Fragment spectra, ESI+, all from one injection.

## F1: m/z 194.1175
194.118 900 "C11H16NO2+ (precursor)" / 189.043 29 / 189.007 64 / 174.991 58 / 166.087 31 / 165.997 122 / 162.992 27 / 158.996 32 / 156.992 267 / 147.986 87 / 146.997 35 / 135.044 999 "C8H7O2+ (C3H9N lost)" / 133.989 56 / 111.994 46 / 107.049 130 "C7H7O+ (C4H9NO lost)" / 92.986 48 / 84.960 30 / 83.981 37
Result: Ion formula C11H16NO2+; adduct and structure open. Retention time: 15.5 min.

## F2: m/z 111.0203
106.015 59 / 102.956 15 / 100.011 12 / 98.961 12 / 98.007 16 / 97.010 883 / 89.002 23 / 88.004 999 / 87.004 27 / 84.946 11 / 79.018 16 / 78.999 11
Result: Unassigned. Retention time: 15.5 min.

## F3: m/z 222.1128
222.113 999 "C12H16NO3+ (precursor)" / 178.123 521 "C11H16NO+ (CO2 lost)" / 163.039 185 "C9H7O3+ (C3H9N lost)" / 153.980 7 / 135.044 384 "C8H7O2+ (C4H9NO lost)" / 119.049 717 "C8H7O+" / 118.041 131 "C8H6O+•" / 107.049 65 "C7H7O+" / 91.054 444 "C7H7+"
Result: Ion formula C12H16NO3+; adduct and structure open. Retention time: 15.5 min.

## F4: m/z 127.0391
127.039 999 "C6H7O3+ (precursor)" / 121.984 12 / 121.967 13 / 120.981 18 / 116.972 21 / 110.024 13 / 109.065 14 / 109.029 93 "C6H5O2+ (H2O lost)" / 103.956 14 / 102.970 12 / 99.044 169 "C5H7O2+ (CO lost)" / 85.963 17 / 85.029 54 "C4H5O2+ (C2H2O lost)" / 84.992 10 "C3HO3+ (C3H6 lost)" / 84.960 41 / 81.070 28 / 81.034 108 "C5H5O+ (CH2O2 lost)" / 71.049 114 "C4H7O+ (C2O2 lost)"
Result: Ion formula C6H7O3+; adduct and structure open. Retention time: 15.6 min.

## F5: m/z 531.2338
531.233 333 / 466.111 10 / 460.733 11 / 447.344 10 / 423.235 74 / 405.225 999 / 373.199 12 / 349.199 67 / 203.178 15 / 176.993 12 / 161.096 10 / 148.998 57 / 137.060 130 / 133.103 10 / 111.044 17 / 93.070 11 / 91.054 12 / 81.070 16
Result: No annotation. Retention time: 15.6 min.

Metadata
Organism or sample type: Solanum lycopersicum
Acquired on: Q Exactive
Extract: methanol-water (1:1)
Material: Seed
Method: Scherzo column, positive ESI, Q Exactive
Title: Tomato Endophyte Positive Mode
Keywords: Tomato, Endophyte
Accession: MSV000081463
